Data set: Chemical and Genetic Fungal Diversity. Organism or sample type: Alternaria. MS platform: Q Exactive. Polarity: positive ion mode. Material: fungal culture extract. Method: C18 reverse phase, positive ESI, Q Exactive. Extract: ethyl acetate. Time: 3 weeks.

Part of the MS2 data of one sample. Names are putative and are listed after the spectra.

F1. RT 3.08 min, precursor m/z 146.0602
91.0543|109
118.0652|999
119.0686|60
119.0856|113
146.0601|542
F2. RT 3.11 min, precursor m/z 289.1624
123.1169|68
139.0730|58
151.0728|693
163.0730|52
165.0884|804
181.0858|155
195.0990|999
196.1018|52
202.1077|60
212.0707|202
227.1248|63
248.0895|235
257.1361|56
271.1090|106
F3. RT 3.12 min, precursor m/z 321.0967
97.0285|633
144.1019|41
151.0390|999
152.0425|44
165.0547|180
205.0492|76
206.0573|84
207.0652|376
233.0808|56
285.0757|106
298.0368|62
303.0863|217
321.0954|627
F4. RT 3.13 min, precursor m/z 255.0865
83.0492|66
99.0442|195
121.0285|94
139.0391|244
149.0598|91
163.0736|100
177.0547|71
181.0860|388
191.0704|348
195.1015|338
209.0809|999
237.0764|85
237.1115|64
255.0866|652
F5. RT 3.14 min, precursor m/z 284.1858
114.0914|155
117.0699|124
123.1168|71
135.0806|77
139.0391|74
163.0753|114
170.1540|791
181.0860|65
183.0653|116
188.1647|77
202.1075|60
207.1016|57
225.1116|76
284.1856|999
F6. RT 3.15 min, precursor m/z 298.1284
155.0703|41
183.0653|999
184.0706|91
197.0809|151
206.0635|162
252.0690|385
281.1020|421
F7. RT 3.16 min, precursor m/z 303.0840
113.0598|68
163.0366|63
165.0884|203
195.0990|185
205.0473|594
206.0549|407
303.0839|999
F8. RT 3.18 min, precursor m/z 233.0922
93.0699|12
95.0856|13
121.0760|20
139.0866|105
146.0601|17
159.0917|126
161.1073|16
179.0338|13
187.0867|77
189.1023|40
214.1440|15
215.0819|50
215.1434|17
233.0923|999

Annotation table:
F1 (146.0602): Ion formula C9H8NO+; adduct and structure open.
Assigned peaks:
  146.0601 = precursor
  118.0652 = C8H8N+
  91.0543 = C7H7+
F2 (289.1624): Ion C10H21N6O4+, likely [M+H]+ of C10H20N6O4; structure open.
Ranked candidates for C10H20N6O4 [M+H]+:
  COCN(CO)c1nc(N)nc(N(COC)COC)n1, p=50%
  COCNc1nc(NCOC)nc(N(CO)COC)n1, p=13%
  other, p=37%
Assigned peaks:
  257.1361 = C9H17N6O3+
  227.1248 = C8H15N6O2+
  195.0990 = C7H11N6O+
F3 (321.0967): Ion formula C16H17O7+; adduct and structure open. (p = 0.99).
Assigned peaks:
  321.0954 = precursor
  303.0863 = C16H15O6+
  285.0757 = C16H13O5+
  233.0808 = C13H13O4+
  207.0652 = C11H11O4+
  205.0492 = C11H9O4+
  165.0547 = C9H9O3+
  151.0390 = C8H7O3+
  97.0285 = C5H5O2+
F4 (255.0865): Ion C12H15O6+, likely [M+H]+ of C12H14O6; structure open. (p = 0.99).
Assigned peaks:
  255.0866 = precursor
  237.0764 = C12H13O5+
  209.0809 = C11H13O4+
  191.0704 = C11H11O3+
  181.0860 = C10H13O3+
  177.0547 = C10H9O3+
  149.0598 = C9H9O2+
  139.0391 = C7H7O3+
  121.0285 = C7H5O2+
  99.0442 = C5H7O2+
  83.0492 = C5H7O+
F5 (284.1858): Ion formula C15H26NO4+; adduct and structure open.
Assigned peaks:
  284.1856 = precursor
  225.1116 = C12H17O4+
  207.1016 = C12H15O3+
  202.1075 = C9H16NO4+
  188.1647 = C10H22NO2+
  183.0653 = C9H11O4+
  181.0860 = C10H13O3+
  170.1540 = C10H20NO+
  139.0391 = C7H7O3+
  135.0806 = C9H11O+
  123.1168 = C9H15+
  117.0699 = C9H9+
  114.0914 = C6H12NO+
F6 (298.1284): Ion C14H20NO6+, likely [M+NH4]+ of C14H16O6; structure open. (p = 0.97).
Ranked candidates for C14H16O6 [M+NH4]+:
  COc1cc(C(C)(O)C2OC(=O)C=C2C)oc(=O)c1C (in silico), p=8%
  COC1=CC(=O)OC2(C)C1C1C(OC)=CC(=O)OC12C, p=6%
  other, p=86%
Assigned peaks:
  281.1020 = C14H17O6+
  197.0809 = C10H13O4+
  183.0653 = C9H11O4+
  155.0703 = C8H11O3+
F7 (303.0840): Ion C14H16NaO6+, likely [M+Na]+ of C14H16O6; structure open.
Assigned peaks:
  303.0839 = precursor
  206.0549 = C9H11NaO4+•
  205.0473 = C9H10NaO4+
  163.0366 = C7H8NaO3+
  113.0598 = C6H9O2+
F8 (233.0922): Ion C12H13N2O3+, likely [M+H]+ of C12H12N2O3; structure open. (p = 0.86).
Assigned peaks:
  233.0923 = precursor
  215.0819 = C12H11N2O2+
  189.1023 = C11H13N2O+
  187.0867 = C11H11N2O+
  161.1073 = C10H13N2+
  159.0917 = C10H11N2+
  146.0601 = C9H8NO+
  121.0760 = C7H9N2+
  93.0699 = C7H9+
